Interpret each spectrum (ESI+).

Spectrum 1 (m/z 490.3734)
81.0699[1];86.0963[4];95.0853[2];104.1068[100] <C5H14NO+>;107.0853[2];109.1010[2];121.1010[1];132.1016[19] <C6H14NO2+>;455.3233[1];490.3731[92] <precursor>
Interpretation: The ion is C26H52NO7+. (p = 0.99). Retention time: 632 s.

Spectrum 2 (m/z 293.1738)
111.0437[6] <C6H7O2+ (C11H18O2 lost)>;153.0543[8] <C8H9O3+ (C9H16O lost)>;181.0490[20] <C9H9O4+ (C8H16 lost)>;191.1061[11] <C12H15O2+ (C5H10O2 lost)>;195.1009[4] <C11H15O3+ (C6H10O lost)>;209.1167[26] <C12H17O3+ (C5H8O lost)>;219.1011[8] <C13H15O3+ (C4H10O lost)>;237.1115[69] <C13H17O4+ (C4H8 lost)>;251.1270[7] <C14H19O4+ (C3H6 lost)>;293.1735[100] <precursor>
Interpretation: The ion is C17H25O4+. (p = 0.99). Retention time: 625 s.

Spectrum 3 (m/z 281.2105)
81.0699[42] <C6H9+>;95.0853[47] <C7H11+ (C10H18O3 lost)>;97.1010[100] <C7H13+ (C10H16O3 lost)>;107.0853[37] <C8H11+ (C9H18O3 lost)>;109.1009[63] <C8H13+ (C9H16O3 lost)>;123.1165[48] <C9H15+ (C8H14O3 lost)>;137.1321[37] <C10H17+ (C7H12O3 lost)>;149.1322[47] <C11H17+ (C6H12O3 lost)>;189.1633[50] <C14H21+ (C3H8O3 lost)>;249.1841[61] <C16H25O2+ (CH4O lost)>
Interpretation: The ion is C17H29O3+. (p = 1.00). Retention time: 643 s.

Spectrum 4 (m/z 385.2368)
81.0699[36] <C6H9+>;95.0853[57] <C7H11+>;109.1010[43] <C8H13+>;123.1166[25] <C9H15+>;159.1166[49];173.1322[34] <C13H17+>;267.2097[24] <C20H27+ (C4H6O4 lost)>;367.2262[35] <C24H31O3+ (H2O lost)>;367.2650[49];385.2360[100] <precursor>
Interpretation: The ion is C24H33O4+. (p = 1.00). Retention time: 615 s.

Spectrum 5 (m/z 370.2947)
85.1011[27] <C6H13+>;89.0595[33];93.0697[10] <C7H9+>;121.0645[80] <C8H9O+>;133.0856[21];139.0749[8] <C8H11O2+>;147.0801[5] <C10H11O+>;165.0906[60] <C10H13O2+>;209.1167[5];227.1273[100] <C12H19O4+ (C9H21N lost)>
Interpretation: Likely formula C21H36O4 ([M+NH4]+, ion C21H40NO4+). Likely class: Phenol ethers. (p = 0.99). Retention time: 642 s.
Ranked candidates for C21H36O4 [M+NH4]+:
  CCCCCCC(C)(C)c1ccc(OCCOCCOCCO)cc1, p=29%
  other, p=71%

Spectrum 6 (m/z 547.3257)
95.0855[16] <C7H11+>;137.0959[50] <C9H13O+>;141.0907[17] <C8H13O2+>;184.0731[52] <C9H12O4+•>;185.0765[12];315.1948[53] <C20H27O3+>;341.1746[16] <C21H25O4+>;455.2787[100] <C28H39O5+ (C3H8O3 lost)>;489.3392[30];529.3140[30] <C31H45O7+ (H2O lost)>
Interpretation: Level 4: C31H47O8+. Retention time: 607 s.

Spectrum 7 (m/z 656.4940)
81.0698[40] <C6H9+>;95.0854[31] <C7H11+>;99.0802[57] <C6H11O+>;101.0597[23] <C5H9O2+>;107.0856[23] <C8H11+>;109.1010[27] <C8H13+>;115.0750[49] <C6H11O2+>;117.0908[27] <C6H13O2+>;133.1007[22];157.1222[100] <C9H17O2+>
Interpretation: Likely formula C33H66O11 ([M+NH4]+, ion C33H70NO11+). (p = 0.90). Retention time: 630 s.
Ranked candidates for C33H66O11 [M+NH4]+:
  C=CCOCC(C)OCC(C)OCC(C)OCC(C)OCC(C)OCC(C)OCC(C)OCC(C)OCC(C)OCC(C)O (in silico), p=7%
  C=CCOC(C)COC(C)COC(C)COC(C)COC(C)COC(C)COC(C)COC(C)COC(C)COC(C)CO (in silico), p=4%
  other, p=89%

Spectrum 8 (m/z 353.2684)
81.0699[68] <C6H9+>;93.0697[44] <C7H9+>;95.0853[100] <C7H11+>;107.0853[58] <C8H11+>;109.1010[88] <C8H13+>;121.1010[57];123.1165[55] <C9H15+>;135.1167[51] <C10H15+>;335.2001[47];335.2524[57]
Interpretation: Likely formula C21H36O4 ([M+H]+, ion C21H37O4+). (p = 0.88). Retention time: 644 s.

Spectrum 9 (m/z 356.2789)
89.0596[23];93.0697[7] <C7H9+>;121.0645[56] <C8H9O+>;133.0856[16];139.0750[7] <C8H11O2+>;147.0801[3];165.0907[47] <C10H13O2+ (C10H25NO2 lost)>;183.1012[2];209.1167[4];227.1274[100] <C12H19O4+ (C8H19N lost)>
Interpretation: The ion is C20H38NO4+. Likely class: Benzene and substituted derivatives. (p = 1.00). Retention time: 625 s.

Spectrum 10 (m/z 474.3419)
107.0489[2];109.0646[2];117.0908[3];121.0645[26] <C8H9O+>;133.0645[2];147.0802[5] <C10H11O+>;149.0958[100] <C10H13O+>;189.1269[5] <C13H17O+>;191.1426[3];207.1375[17] <C13H19O2+>
Interpretation: Best ion formula, uncertain: C25H48NO7+. Another ion of the same compound would help confirm this. (p = 0.75). Retention time: 618 s.

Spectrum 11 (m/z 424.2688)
111.0438[100] <C6H7O2+>;131.0852[18] <C10H11+>;145.1008[13];153.0906[21] <C9H13O2+>;283.1682[41];311.1630[38] <C20H23O3+ (C3H15NO3 lost)>;315.1946[40] <C20H27O3+ (C3H11NO3 lost)>;329.1738[31] <C20H25O4+ (C3H13NO2 lost)>;343.1898[18] <C21H27O4+ (C2H11NO2 lost)>;375.2157[43] <C22H31O5+ (CH7NO lost)>
Interpretation: Likely formula C23H34O6 ([M+NH4]+, ion C23H38NO6+). Likely class: Prenol lipids. (p = 0.99). Retention time: 621 s.

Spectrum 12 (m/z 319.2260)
81.0698[24] <C6H9+>;95.0854[32] <C7H11+>;109.1010[28] <C8H13+>;113.0594[23] <C6H9O2+>;121.1009[22];157.0856[31] <C8H13O3+ (C12H18 lost)>;201.1633[34] <C15H21+ (C5H10O3 lost)>;273.2205[25] <C19H29O+ (CH2O2 lost)>;301.2150[64] <C20H29O2+ (H2O lost)>;319.2267[100] <precursor>
Interpretation: The ion is C20H31O3+. (p = 0.99). Retention time: 619 s.

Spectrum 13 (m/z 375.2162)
93.0697[13] <C7H9+>;107.0853[13] <C8H11+>;111.0438[100] <C6H7O2+>;131.0852[19] <C10H11+>;145.1008[14];153.0907[17] <C9H13O2+>;283.1683[25] <C19H23O2+ (C3H8O3 lost)>;311.1629[21] <C20H23O3+ (C2H8O2 lost)>;315.1947[24] <C20H27O3+ (C2H4O2 lost)>;329.1739[17] <C20H25O4+ (C2H6O lost)>
Interpretation: The ion is C22H31O5+. (p = 1.00). Retention time: 616 s.

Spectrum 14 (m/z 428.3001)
85.1011[26] <C6H13+>;87.0440[100] <C4H7O2+>;103.0388[48] <C4H7O3+>;121.0645[30] <C8H9O+>;135.0801[36] <C9H11O+>;153.0907[27] <C9H13O2+>;165.0907[23] <C10H13O2+>;221.1169[61] <C13H17O3+>;239.1272[21] <C13H19O4+ (C10H23NO2 lost)>;285.1324[39] <C14H21O6+ (C9H21N lost)>
Interpretation: The ion is C23H42NO6+. (p = 0.98). Retention time: 639 s.

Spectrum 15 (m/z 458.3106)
87.0440[80] <C4H7O2+>;103.0388[100] <C4H7O3+>;112.1119[37];121.0646[64] <C8H9O+>;135.0801[56] <C9H11O+>;154.1223[33] <C9H16NO+>;165.0907[40] <C10H13O2+>;197.1169[78] <C11H17O3+>;329.1586[82] <C16H25O7+ (C8H19N lost)>;423.2491[31]
Interpretation: The ion is C24H44NO7+. (p = 0.93). Retention time: 623 s.

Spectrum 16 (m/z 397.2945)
81.0699[72] <C6H9+>;95.0854[92] <C7H11+>;97.1011[64] <C7H13+>;107.0854[64] <C8H11+>;109.1010[100] <C8H13+>;121.0646[83] <C8H9O+>;121.1008[59];123.1166[70] <C9H15+>;379.2250[55];379.2639[81]
Interpretation: Likely formula C23H40O5 ([M+H]+, ion C23H41O5+). (p = 0.85). Retention time: 644 s.

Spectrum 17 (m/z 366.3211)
85.1011[85] <C6H13+>;89.0595[100];99.1166[9] <C7H15+>;133.0856[56];141.1634[9] <C10H21+>;151.0962[64] <C6H15O4+>;195.1222[59] <C8H19O5+ (C11H25N lost)>;209.1379[40] <C9H21O5+ (C10H23N lost)>;331.2625[9];349.2962[21]
Interpretation: Likely formula C19H40O5 ([M+NH4]+, ion C19H44NO5+). Likely class: Organooxygen compounds. (p = 0.94). Retention time: 637 s.
Ranked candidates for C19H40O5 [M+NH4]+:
  2-[2-[2-(2-undecoxyethoxy)ethoxy]ethoxy]ethanol, CCCCCCCCCCCOCCOCCOCCOCCO, p=49%
  other, p=51%

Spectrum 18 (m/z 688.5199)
95.0852[5] <C7H11+>;99.0804[8] <C6H11O+>;101.0962[7] <C6H13O+>;115.0751[19] <C6H11O2+>;117.0908[100] <C6H13O2+>;131.1064[14] <C7H15O2+>;175.1326[39] <C9H19O3+>;233.1741[12] <C12H25O4+>;447.3448[6];547.4717[9]
Interpretation: Likely formula C34H70O12 ([M+NH4]+, ion C34H74NO12+). (p = 0.95). Retention time: 610 s.
Ranked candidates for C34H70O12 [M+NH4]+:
  COCC(C)OCC(C)OCC(C)OCC(C)OCC(C)OCC(C)OCC(C)OCC(C)OCC(C)OCC(C)OCC(C)O (in silico), p=9%
  COC(C)COC(C)COC(C)COC(C)COC(C)COC(C)COC(C)COC(C)COC(C)COC(C)COC(C)CO (in silico), p=4%
  other, p=87%

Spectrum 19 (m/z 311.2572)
81.0699[78] <C6H9+>;83.0855[72] <C6H11+>;95.0853[100] <C7H11+>;97.1011[70] <C7H13+>;107.0853[63] <C8H11+>;109.1010[87] <C8H13+>;121.1009[72];123.1166[61] <C9H15+ (C10H20O3 lost)>;293.2105[49];311.2566[71] <precursor>
Interpretation: The ion is C19H35O3+. (p = 1.00). Retention time: 612 s.

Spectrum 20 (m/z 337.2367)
107.0852[19] <C8H11+>;123.1164[38] <C9H15+>;149.1320[24] <C11H17+ (C9H16O4 lost)>;157.0856[19] <C8H13O3+ (C12H20O lost)>;199.0958[42] <C10H15O4+ (C10H18 lost)>;201.1631[29] <C15H21+ (C5H12O4 lost)>;283.2044[21] <C20H27O+ (3 H2O lost)>;301.2149[36] <C20H29O2+ (2 H2O lost)>;319.2256[100] <C20H31O3+ (H2O lost)>;337.2363[28] <precursor>
Interpretation: The ion is C20H33O4+. (p = 1.00). Retention time: 617 s.

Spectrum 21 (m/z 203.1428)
119.0852[3] <C9H11+ (C5H8O lost)>;143.0851[1];145.1007[1];157.1009[6] <C12H13+ (C2H6O lost)>;159.1165[1];161.0957[2] <C11H13O+ (C3H6 lost)>;161.1320[3] <C12H17+ (C2H2O lost)>;170.1086[11] <C13H14+•>;185.1320[29] <C14H17+ (H2O lost)>;203.1426[100] <precursor>
Interpretation: The ion is C14H19O+. (p = 1.00). Retention time: 621 s.

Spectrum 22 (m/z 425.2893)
83.0491[39] <C5H7O+>;95.0489[34] <C6H7O+>;95.0853[28] <C7H11+>;109.1010[100] <C8H13+>;121.1009[28];155.0700[46] <C8H11O3+>;159.1165[29];193.1582[38] <C13H21O+>;321.2052[62] <C19H29O4+ (C5H12O2 lost)>;389.2678[77] <C24H37O4+ (2 H2O lost)>
Interpretation: The ion is C24H41O6+. (p = 1.00). Retention time: 613 s.

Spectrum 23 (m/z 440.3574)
85.1011[15] <C6H13+>;89.0596[100] <C4H9O2+>;95.0854[3];133.0856[68];141.1634[3];177.1118[22] <C8H17O4+>;195.1222[5] <C8H19O5+>;239.1482[5] <C10H23O6+>;283.1742[45] <C12H27O7+ (C10H23N lost)>;423.3306[11] <C22H47O7+ (NH3 lost)>
Interpretation: Likely formula C22H46O7 ([M+NH4]+, ion C22H50NO7+). Likely class: Organooxygen compounds. (p = 0.98). Retention time: 618 s.
Ranked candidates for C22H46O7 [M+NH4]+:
  CCCCCCCCCCOCCOCCOCCOCCOCCOCCO, p=45%
  CC(C)CCCCCCCOCCOCCOCCOCCOCCOCCO, p=6%
  other, p=49%

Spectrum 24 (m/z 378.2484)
111.0075[2] <C5H3O3+>;129.0180[100] <C5H5O4+>;139.0023[4];157.0130[8] <C6H5O5+>;185.0805[87] <C9H13O4+ (C9H23NO3 lost)>;213.0754[1];259.1533[19] <C13H23O5+ (C5H13NO2 lost)>;343.2640[1]
Interpretation: Putatively Tributyl citrate (C18H32O7, [M+NH4]+): CCCCOC(=O)CC(O)(CC(=O)OCCCC)C(=O)OCCCC. Compound class: Organic acids and derivatives > Carboxylic acids and derivatives. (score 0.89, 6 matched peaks). Retention time: 632 s.

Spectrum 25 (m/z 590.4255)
89.0595[63];121.0645[46] <C8H9O+>;133.0856[44];135.0800[14] <C9H11O+>;147.0800[15] <C10H11O+>;149.0958[100] <C10H13O+>;165.0906[16] <C10H13O2+>;177.1117[11];207.1375[17] <C13H19O2+>;291.2308[23] <C19H31O2+>
Interpretation: Best ion formula, uncertain: C31H60NO9+. (p = 0.71). Retention time: 641 s.
Ranked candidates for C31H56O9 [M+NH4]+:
  CCCCCCCCCc1ccc(OCCOCCOCCOCCOCCOCCOCCOCCO)cc1, p=27%
  CCCCCCCCCc1ccccc1OCCOCCOCCOCCOCCOCCOCCOCCO, p=5%
  CCCCCCC(C)(C)c1ccc(OCCOCCOCCOCCOCCOCCOCCOCCO)cc1, p=4%
  other, p=64%

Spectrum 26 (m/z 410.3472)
85.1011[72] <C6H13+>;89.0596[100];133.0857[64];149.0231[24];151.0963[8] <C6H15O4+>;177.1119[22];195.1223[46] <C8H19O5+>;239.1485[40] <C10H23O6+ (C11H25N lost)>;253.1639[19] <C11H25O6+ (C10H23N lost)>;393.3205[13] <C21H45O6+ (NH3 lost)>
Interpretation: Likely formula C21H44O6 ([M+NH4]+, ion C21H48NO6+). Likely class: Organooxygen compounds. (p = 0.97). Retention time: 636 s.
Ranked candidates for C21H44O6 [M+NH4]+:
  2-[2-[2-[2-(2-undecoxyethoxy)ethoxy]ethoxy]ethoxy]ethanol, CCCCCCCCCCCOCCOCCOCCOCCOCCO, p=11%
  CCCCCCCCCCOCC(C)OCCOCCOCCOCCO (in silico), p=6%
  CCCCCCCCCCOCCCOCCOCCOCCOCCO (in silico), p=5%
  other, p=78%

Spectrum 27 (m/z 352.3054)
85.1011[16] <C6H13+>;89.0595[92];107.0700[8] <C4H11O3+>;133.0856[52];151.0962[9] <C6H15O4+>;177.1118[11];195.1222[100] <C8H19O5+ (C10H23N lost)>;301.2154[4];317.2470[5];335.2800[16]
Interpretation: Likely formula C18H38O5 ([M+NH4]+, ion C18H42NO5+). Likely class: Organooxygen compounds. (p = 0.97). Retention time: 619 s.
Ranked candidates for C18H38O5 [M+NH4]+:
  2-[2-[2-(2-decoxyethoxy)ethoxy]ethoxy]ethanol, CCCCCCCCCCOCCOCCOCCOCCO, p=37%
  2-[2-[2-[2-(8-methylnonoxy)ethoxy]ethoxy]ethoxy]ethanol, CC(C)CCCCCCCOCCOCCOCCOCCO, p=5%
  other, p=58%

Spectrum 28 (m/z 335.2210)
81.0699[35] <C6H9+>;83.0491[41] <C5H7O+>;95.0854[56] <C7H11+>;107.0853[35] <C8H11+>;109.1010[46] <C8H13+>;121.1009[35];275.1998[100] <C18H27O2+ (C2H4O2 lost)>;317.2101[46] <C20H29O3+ (H2O lost)>;317.2468[35];335.2191[85] <precursor>
Interpretation: The ion is C20H31O4+. (p = 1.00). Retention time: 607 s.

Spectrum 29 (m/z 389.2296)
81.0699[13] <C6H9+>;95.0853[20] <C7H11+>;107.0854[12] <C8H11+>;109.1010[17] <C8H13+>;119.0853[9] <C9H11+>;121.1009[12];123.1165[10] <C9H15+>;133.1010[10];371.2566[14];389.2282[100] <precursor>
Interpretation: The ion is C21H34NaO5+. Another ion of the same compound would help confirm this. (p = 0.93). Retention time: 640 s.

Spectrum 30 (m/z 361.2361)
81.0699[13] <C6H9+>;95.0854[14] <C7H11+>;107.0853[13] <C8H11+>;109.1010[13] <C8H13+>;119.0854[9] <C9H11+>;121.1009[9];123.1166[8] <C9H15+>;315.1952[11];343.2268[9] <C22H31O3+ (H2O lost)>;361.2348[100] <precursor>
Interpretation: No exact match. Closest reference: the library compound, CC1CCC2(CO)C(C(=O)O)=CCCC2C1(C)CCC(CO)CCO ([M+H-2H2O]+ 319.2268), shifted by +42.0106 (+C2H2O). That gives C22H33O4+. The formula is firmer than the structure. Retention time: 608 s.

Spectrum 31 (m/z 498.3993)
89.0595[9] <C4H9O2+>;101.0960[9] <C6H13O+>;102.0548[26];115.1115[50] <C7H15O+>;117.0908[41] <C6H13O2+>;173.1533[100] <C10H21O2+>;175.1324[9] <C9H19O3+>;231.1943[9] <C13H27O3+>;236.1487[29] <C10H22NO5+>;480.3701[8]
Interpretation: The ion is C25H56NO8+. Likely class: Organooxygen compounds. (p = 0.96). Retention time: 620 s.

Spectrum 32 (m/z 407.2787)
81.0699[32] <C6H9+>;83.0491[44] <C5H7O+>;93.0697[26] <C7H9+>;95.0489[35] <C6H7O+>;95.0853[27] <C7H11+>;109.1010[100] <C8H13+>;121.1009[27];123.1166[28] <C9H15+>;159.1165[27];193.1583[41] <C13H21O+>
Interpretation: The ion is C24H39O5+. (p = 1.00). Retention time: 612 s.

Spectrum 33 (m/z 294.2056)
137.0594[1];161.0958[40] <C11H13O+ (C6H15NO2 lost)>;163.0750[1];165.0543[21] <C9H9O3+ (C8H19N lost)>;175.1114[10] <C12H15O+ (C5H13NO2 lost)>;179.1062[11] <C11H15O2+ (C6H13NO lost)>;203.1062[42];219.1374[1];221.1168[100] <C13H17O3+ (C4H11N lost)>;277.1789[3]
Interpretation: The ion is C17H28NO3+. Likely class: Benzene and substituted derivatives. (p = 1.00). Retention time: 620 s.

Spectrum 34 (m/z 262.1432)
107.0851[2] <C8H11+ (C7H9NO3 lost)>;119.0853[2] <C9H11+ (C6H9NO3 lost)>;161.0960[3] <C11H13O+ (C4H7NO2 lost)>;165.0545[6] <C9H9O3+ (C6H11N lost)>;179.1066[5] <C11H15O2+ (C4H5NO lost)>;221.1167[15] <C13H17O3+ (C2H3N lost)>;221.1895[7];244.1687[4];247.1193[3] <C14H17NO3+•>;262.1431[100] <precursor>
Interpretation: The ion is C15H20NO3+. (p = 0.99). Retention time: 626 s.

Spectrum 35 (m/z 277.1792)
137.0594[6] <C8H9O2+ (C9H16O lost)>;161.0958[100] <C11H13O+ (C6H12O2 lost)>;163.0750[9] <C10H11O2+ (C7H14O lost)>;165.0543[40] <C9H9O3+ (C8H16 lost)>;175.1114[28] <C12H15O+ (C5H10O2 lost)>;179.1063[24] <C11H15O2+ (C6H10O lost)>;203.1062[74] <C13H15O2+ (C4H10O lost)>;219.1376[11] <C14H19O2+ (C3H6O lost)>;221.1167[91] <C13H17O3+ (C4H8 lost)>;277.1790[11] <precursor>
Interpretation: The ion is C17H25O3+. (p = 1.00). Retention time: 621 s.

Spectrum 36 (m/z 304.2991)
80.0495[8] <C5H6N+>;85.0647[1];91.0540[26] <C7H7+>;95.0854[1];212.2368[15] <C14H30N+ (C7H8 lost)>;286.1839[1];304.2987[100] <precursor>
Interpretation: [M]+ of C21H38N: Benzododecinium, CCCCCCCCCCCC[N+](C)(C)Cc1ccccc1, or an isomer much like it. Likely class: Benzene and substituted derivatives. (p = 0.96). Retention time: 614 s.
Ranked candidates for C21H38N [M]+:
  Benzododecinium, CCCCCCCCCCCC[N+](C)(C)Cc1ccccc1, p=96%
  other, p=4%

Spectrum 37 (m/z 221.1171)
105.0698[2];133.1008[4];137.0594[11] <C8H9O2+ (C5H8O lost)>;161.0958[100] <C11H13O+ (C2H4O2 lost)>;165.0544[77] <C9H9O3+ (C4H8 lost)>;175.1114[23] <C12H15O+ (CH2O2 lost)>;179.1063[62] <C11H15O2+ (C2H2O lost)>;193.1218[3];203.1062[23] <C13H15O2+ (H2O lost)>;221.1169[73] <precursor>
Interpretation: The ion is C13H17O3+. (p = 1.00). Retention time: 620 s.

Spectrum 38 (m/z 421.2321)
120.9658[1];141.0883[2] <C6H14NaO2+>;146.9814[31] <C2H5NaO4P+>;203.0437[6] <C6H13NaO4P+>;221.0545[10] <C6H15NaO5P+>;321.1428[28] <C12H27NaO6P+ (C6H12O lost)>;421.2317[100] <precursor>
Interpretation: Likely formula C18H39O7P ([M+Na]+, ion C18H39NaO7P+). Likely class: Organic phosphoric acids and derivatives. (p = 1.00). Retention time: 624 s.
Ranked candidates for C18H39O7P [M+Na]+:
  Tri(butoxyethyl)phosphate, CCCCOCCOP(=O)(OCCOCCCC)OCCOCCCC, p=17%
  other, p=83%
